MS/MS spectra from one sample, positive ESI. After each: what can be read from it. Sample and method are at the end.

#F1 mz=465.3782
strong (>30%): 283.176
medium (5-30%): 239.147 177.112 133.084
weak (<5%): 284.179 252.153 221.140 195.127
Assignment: C25H53O7+; most likely C25H52O7 as [M+H]+. No structure assigned. Class: Organooxygen compounds. RT 7.0 min.
Assigned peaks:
  283.176 = C12H27O7+ loss of C13H26
  239.147 = C10H23O6+
Ranked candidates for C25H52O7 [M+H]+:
  CCCCCCCCCCCCCOCCOCCOCCOCCOCCOCCO, p=0.08
  CCCCCCCCC(CCCC)OCCOCCOCCOCCOCCOCCO, p=0.04
  CCCCCCCC(CCCCC)OCCOCCOCCOCCOCCOCCO, p=0.04
  CCCCCCCCCCCC(C)OCCOCCOCCOCCOCCOCCO (in silico), p=0.03
  none of these, p=0.81

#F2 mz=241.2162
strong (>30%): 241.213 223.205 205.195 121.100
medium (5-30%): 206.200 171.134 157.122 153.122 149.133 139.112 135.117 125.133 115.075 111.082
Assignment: C15H29O2+; most likely C15H28O2 as [M+H]+. No structure assigned. RT 6.9 min.
Assigned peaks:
  241.213 = C15H29O2+ precursor
  223.205 = C15H27O+ loss of H2O
  205.195 = C15H25+ loss of 2 H2O
  157.122 = C9H17O2+ loss of C6H12
  139.112 = C9H15O+ loss of C6H14O
  125.133 = C9H17+ loss of C6H12O2
  121.100 = C9H13+ loss of C6H16O2
  115.075 = C6H11O2+ loss of C9H18
  111.082 = C7H11O+ loss of C8H18O

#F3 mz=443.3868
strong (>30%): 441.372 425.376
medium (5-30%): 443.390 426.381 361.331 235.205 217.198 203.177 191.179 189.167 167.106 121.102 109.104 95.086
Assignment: C30H51O2+; most likely C30H50O2 as [M+H]+. No structure assigned. Class: Prenol lipids. RT 7.5 min.
Assigned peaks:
  443.390 = C30H51O2+ precursor
  425.376 = C30H49O+ loss of H2O
  235.205 = C16H27O+
  203.177 = C15H23+
  191.179 = C14H23+
  167.106 = C10H15O2+
  121.102 = C9H13+
  95.086 = C7H11+
Ranked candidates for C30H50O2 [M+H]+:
  Betulin, C=C(C)C1CCC2(CO)CCC3(C)C(CCC4C5(C)CCC(O)C(C)(C)C5CCC43C)C12, p=0.16
  Sophoradiol, CC1(C)CC(O)C2(C)CCC3(C)C(=CCC4C5(C)CCC(O)C(C)(C)C5CCC43C)C2C1, p=0.07
  16alpha-hydroxy-beta-amyrin, CC1(C)CCC2(C)C(O)CC3(C)C(=CCC4C5(C)CCC(O)C(C)(C)C5CCC43C)C2C1, p=0.07
  Uvaol, CC1CCC2(CO)CCC3(C)C(=CCC4C5(C)CCC(O)C(C)(C)C5CCC43C)C2C1C, p=0.06
  none of these, p=0.64

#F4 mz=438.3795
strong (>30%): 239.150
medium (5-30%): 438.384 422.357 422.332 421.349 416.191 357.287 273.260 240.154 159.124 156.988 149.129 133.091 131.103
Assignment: The ion is C23H52NO6+. Another ion of the same compound would help confirm this. RT 7.0 min.
Assigned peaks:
  421.349 = C23H49O6+ loss of NH3
  239.150 = C10H23O6+ loss of C13H29N

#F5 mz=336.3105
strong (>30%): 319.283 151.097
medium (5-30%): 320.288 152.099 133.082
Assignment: The ion is C18H42NO4+. Another ion of the same compound would help confirm this. RT 6.7 min.
Assigned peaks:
  319.283 = C18H39O4+ loss of NH3
  151.097 = C6H15O4+ loss of C12H27N

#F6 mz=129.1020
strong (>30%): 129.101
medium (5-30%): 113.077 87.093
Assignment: C6H13N2O+; most likely C6H12N2O as [M+H]+. No structure assigned. RT 9.9 min.
Assigned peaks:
  129.101 = C6H13N2O+ precursor
  87.093 = C4H11N2+ loss of C2H2O

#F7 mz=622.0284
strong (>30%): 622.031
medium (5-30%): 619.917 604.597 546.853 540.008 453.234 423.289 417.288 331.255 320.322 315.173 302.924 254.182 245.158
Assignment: Unassigned. RT 8.5 min.

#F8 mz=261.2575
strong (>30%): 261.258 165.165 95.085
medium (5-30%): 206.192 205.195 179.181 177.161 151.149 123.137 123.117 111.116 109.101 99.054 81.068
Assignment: The ion is C19H33+. RT 7.6 min.
Assigned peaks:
  261.258 = C19H33+ precursor
  205.195 = C15H25+ loss of C4H8
  179.181 = C13H23+ loss of C6H10
  165.165 = C12H21+ loss of C7H12
  151.149 = C11H19+ loss of C8H14
  123.117 = C9H15+ loss of C10H18
  111.116 = C8H15+ loss of C11H18
  109.101 = C8H13+ loss of C11H20
  95.085 = C7H11+ loss of C12H22

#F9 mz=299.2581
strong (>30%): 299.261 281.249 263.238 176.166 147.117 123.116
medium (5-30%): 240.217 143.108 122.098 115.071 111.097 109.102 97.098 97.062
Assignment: The ion is C18H35O3+. RT 6.8 min.
Assigned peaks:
  299.261 = C18H35O3+ precursor
  281.249 = C18H33O2+ loss of H2O
  263.238 = C18H31O+ loss of 2 H2O
  147.117 = C11H15+ loss of C7H20O3
  143.108 = C8H15O2+ loss of C10H20O
  123.116 = C9H15+ loss of C9H20O3
  109.102 = C8H13+ loss of C10H22O3
Ranked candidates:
  FA 18:1+1O, CCCCCCCCC1OC1CCCCCCCC(=O)O as [M+H]+, p=0.29
  9,10-Dihydroxystearic acid, CCCCCCCCC(O)C(O)CCCCCCCC(=O)O as [M+H-H2O]+, p=0.09
  10-Oxooctadecanoic acid, CCCCCCCCC(=O)CCCCCCCCC(=O)O as [M+H]+, p=0.08
  8-oxo-octadecanoic acid, CCCCCCCCCCC(=O)CCCCCCC(=O)O as [M+H]+, p=0.06
  none of these, p=0.48

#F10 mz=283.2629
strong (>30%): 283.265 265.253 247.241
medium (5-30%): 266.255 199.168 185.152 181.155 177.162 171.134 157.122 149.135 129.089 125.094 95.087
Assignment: The ion is C18H35O2+. RT 7.8 min.
Assigned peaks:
  283.265 = C18H35O2+ precursor
  265.253 = C18H33O+ loss of H2O
  247.241 = C18H31+ loss of 2 H2O
  199.168 = C12H23O2+ loss of C6H12
  185.152 = C11H21O2+ loss of C7H14
  157.122 = C9H17O2+ loss of C9H18
  129.089 = C7H13O2+ loss of C11H22
  125.094 = C8H13O+ loss of C10H22O
  95.087 = C7H11+ loss of C11H24O2

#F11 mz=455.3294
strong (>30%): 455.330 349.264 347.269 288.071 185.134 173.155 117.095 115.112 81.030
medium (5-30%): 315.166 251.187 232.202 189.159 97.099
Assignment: Unassigned. RT 7.9 min.

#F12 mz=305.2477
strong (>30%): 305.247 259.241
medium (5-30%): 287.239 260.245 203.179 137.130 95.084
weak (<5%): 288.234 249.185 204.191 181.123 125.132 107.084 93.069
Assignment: The ion is C20H33O2+. RT 7.3 min.
Assigned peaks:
  305.247 = C20H33O2+ precursor
  287.239 = C20H31O+ loss of H2O
  259.241 = C19H31+ loss of CH2O2
  249.185 = C16H25O2+ loss of C4H8
  203.179 = C15H23+ loss of C5H10O2
  181.123 = C11H17O2+ loss of C9H16
  125.132 = C9H17+ loss of C11H16O2
  107.084 = C8H11+ loss of C12H22O2
  95.084 = C7H11+
  93.069 = C7H9+

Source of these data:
Sample origin: Homo sapiens
MS platform: maXis
Preparation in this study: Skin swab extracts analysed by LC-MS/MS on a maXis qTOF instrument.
Material: skin swab extract
Dataset: skin swabs
Tags: skin swabs, lesions
Repository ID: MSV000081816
